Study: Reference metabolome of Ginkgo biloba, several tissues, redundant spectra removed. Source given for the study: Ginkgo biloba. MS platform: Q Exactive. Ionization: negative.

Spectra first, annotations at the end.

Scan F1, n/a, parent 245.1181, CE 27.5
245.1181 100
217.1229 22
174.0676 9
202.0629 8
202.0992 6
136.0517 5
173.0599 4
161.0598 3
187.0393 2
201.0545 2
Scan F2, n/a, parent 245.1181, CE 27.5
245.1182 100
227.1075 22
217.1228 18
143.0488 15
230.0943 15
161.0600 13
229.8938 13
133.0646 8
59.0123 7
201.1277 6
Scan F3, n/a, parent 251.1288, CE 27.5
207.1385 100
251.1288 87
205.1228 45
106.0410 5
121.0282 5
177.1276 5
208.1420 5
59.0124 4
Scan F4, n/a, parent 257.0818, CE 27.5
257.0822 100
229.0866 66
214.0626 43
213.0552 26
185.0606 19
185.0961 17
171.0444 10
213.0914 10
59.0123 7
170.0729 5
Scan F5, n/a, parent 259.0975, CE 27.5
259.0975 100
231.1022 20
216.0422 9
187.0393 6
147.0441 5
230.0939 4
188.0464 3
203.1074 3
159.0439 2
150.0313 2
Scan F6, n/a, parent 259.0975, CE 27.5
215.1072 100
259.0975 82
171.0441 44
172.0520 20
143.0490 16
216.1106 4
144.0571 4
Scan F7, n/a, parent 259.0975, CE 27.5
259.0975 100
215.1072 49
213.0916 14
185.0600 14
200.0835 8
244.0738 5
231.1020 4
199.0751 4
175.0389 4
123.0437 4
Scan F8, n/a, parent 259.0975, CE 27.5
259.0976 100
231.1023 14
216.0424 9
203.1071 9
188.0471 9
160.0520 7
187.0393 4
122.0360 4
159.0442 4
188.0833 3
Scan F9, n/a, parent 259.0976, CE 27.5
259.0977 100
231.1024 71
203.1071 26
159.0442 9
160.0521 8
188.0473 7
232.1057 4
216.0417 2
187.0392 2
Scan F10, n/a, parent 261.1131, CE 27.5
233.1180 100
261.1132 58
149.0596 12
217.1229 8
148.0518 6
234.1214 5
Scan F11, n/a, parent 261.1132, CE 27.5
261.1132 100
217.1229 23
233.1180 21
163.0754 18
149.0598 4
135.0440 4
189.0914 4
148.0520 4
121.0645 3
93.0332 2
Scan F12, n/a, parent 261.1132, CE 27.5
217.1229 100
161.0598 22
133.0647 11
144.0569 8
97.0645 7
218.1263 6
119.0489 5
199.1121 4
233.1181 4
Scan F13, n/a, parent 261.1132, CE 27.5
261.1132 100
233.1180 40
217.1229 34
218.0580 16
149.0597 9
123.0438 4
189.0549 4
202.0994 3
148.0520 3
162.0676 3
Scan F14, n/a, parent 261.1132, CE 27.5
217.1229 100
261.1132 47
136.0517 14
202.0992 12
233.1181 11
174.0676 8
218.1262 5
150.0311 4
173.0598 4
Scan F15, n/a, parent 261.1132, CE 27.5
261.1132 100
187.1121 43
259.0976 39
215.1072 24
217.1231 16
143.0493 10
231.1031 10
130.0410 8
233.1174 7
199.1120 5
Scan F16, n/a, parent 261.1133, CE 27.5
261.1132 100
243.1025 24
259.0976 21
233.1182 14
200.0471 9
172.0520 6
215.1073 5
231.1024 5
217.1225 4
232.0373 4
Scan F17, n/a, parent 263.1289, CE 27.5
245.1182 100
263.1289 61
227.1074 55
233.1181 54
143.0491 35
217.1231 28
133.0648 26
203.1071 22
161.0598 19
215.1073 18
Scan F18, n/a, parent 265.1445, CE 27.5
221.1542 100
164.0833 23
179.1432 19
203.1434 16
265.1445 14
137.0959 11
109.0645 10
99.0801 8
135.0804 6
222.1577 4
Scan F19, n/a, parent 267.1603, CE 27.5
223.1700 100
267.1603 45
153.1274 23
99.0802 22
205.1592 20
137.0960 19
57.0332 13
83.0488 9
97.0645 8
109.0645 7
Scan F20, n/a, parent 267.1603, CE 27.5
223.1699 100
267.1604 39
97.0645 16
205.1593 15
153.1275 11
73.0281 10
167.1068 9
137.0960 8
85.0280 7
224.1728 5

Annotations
F1 (245.1181): Ion formula C15H17O3-; adduct and structure open.
Fragment ions: 245.1181: C15H17O3- precursor | 217.1229: C14H17O2- | 202.0992: C13H14O2-• | 202.0629: C12H10O3-•
F2 (245.1181): Ion formula C15H17O3-; adduct and structure open.
Fragment ions: 245.1182: C15H17O3- precursor | 230.0943: C14H14O3-• | 227.1075: C15H15O2- | 217.1228: C14H17O2- | 201.1277: C14H17O- | 161.0600: C10H9O2-
F3 (251.1288): Ion formula C14H19O4-; adduct and structure open.
Fragment ions: 251.1288: C14H19O4- precursor | 207.1385: C13H19O2- | 205.1228: C13H17O2-
F4 (257.0818): Ion formula C15H13O4-; adduct and structure open.
Fragment ions: 257.0822: C15H13O4- precursor | 229.0866: C14H13O3- | 213.0914: C14H13O2- | 213.0552: C13H9O3- | 185.0606: C12H9O2- | 171.0444: C11H7O2-
F5 (259.0975): Ion formula C15H15O4-; adduct and structure open.
Fragment ions: 259.0975: C15H15O4- precursor | 231.1022: C14H15O3- | 216.0422: C12H8O4-• | 203.1074: C13H15O2-
F6 (259.0975): Ion formula C15H15O4-; adduct and structure open.
Fragment ions: 259.0975: C15H15O4- precursor | 215.1072: C14H15O2-
F7 (259.0975): Ion formula C15H15O4-; adduct and structure open.
Fragment ions: 259.0975: C15H15O4- precursor | 244.0738: C14H12O4-• | 231.1020: C14H15O3- | 215.1072: C14H15O2- | 213.0916: C14H13O2-
F8 (259.0975): Ion formula C15H15O4-; adduct and structure open.
Fragment ions: 259.0976: C15H15O4- precursor | 231.1023: C14H15O3- | 216.0424: C12H8O4-• | 203.1071: C13H15O2- | 188.0471: C11H8O3-• | 187.0393: C11H7O3-
F9 (259.0976): Ion formula C15H15O4-; adduct and structure open.
Fragment ions: 259.0977: C15H15O4- precursor | 231.1024: C14H15O3- | 203.1071: C13H15O2-
F10 (261.1131): Ion formula C15H17O4-; adduct and structure open.
Fragment ions: 261.1132: C15H17O4- precursor | 233.1180: C14H17O3- | 217.1229: C14H17O2-
F11 (261.1132): Ion formula C15H17O4-; adduct and structure open.
Fragment ions: 261.1132: C15H17O4- precursor | 233.1180: C14H17O3- | 217.1229: C14H17O2- | 189.0914: C12H13O2-
F12 (261.1132): Ion formula C15H17O4-; adduct and structure open.
Fragment ions: 217.1229: C14H17O2-
F13 (261.1132): Ion formula C15H17O4-; adduct and structure open.
Fragment ions: 261.1132: C15H17O4- precursor | 233.1180: C14H17O3- | 218.0580: C12H10O4-• | 217.1229: C14H17O2-
F14 (261.1132): Ion formula C15H17O4-; adduct and structure open.
Fragment ions: 261.1132: C15H17O4- precursor | 233.1181: C14H17O3- | 217.1229: C14H17O2- | 202.0992: C13H14O2-•
F15 (261.1132): Ion formula C15H17O4-; adduct and structure open.
Fragment ions: 261.1132: C15H17O4- precursor | 231.1031: C14H15O3- | 217.1231: C14H17O2- | 215.1072: C14H15O2- | 187.1121: C13H15O-
F16 (261.1133): Ion formula C15H17O4-; adduct and structure open.
Fragment ions: 261.1132: C15H17O4- precursor | 243.1025: C15H15O3- | 233.1182: C14H17O3- | 231.1024: C14H15O3- | 215.1073: C14H15O2-
F17 (263.1289): Ion formula C15H19O4-; adduct and structure open.
Fragment ions: 263.1289: C15H19O4- precursor | 245.1182: C15H17O3- | 233.1181: C14H17O3- | 227.1074: C15H15O2- | 217.1231: C14H17O2- | 215.1073: C14H15O2- | 203.1071: C13H15O2-
F18 (265.1445): Ion formula C15H21O4-; adduct and structure open.
Fragment ions: 265.1445: C15H21O4- precursor | 221.1542: C14H21O2- | 203.1434: C14H19O-
F19 (267.1603): Ion formula C15H23O4-; adduct and structure open.
Fragment ions: 267.1603: C15H23O4- precursor | 223.1700: C14H23O2- | 205.1592: C14H21O-
F20 (267.1603): Ion formula C15H23O4-; adduct and structure open.
Fragment ions: 267.1604: C15H23O4- precursor | 223.1699: C14H23O2- | 205.1593: C14H21O-
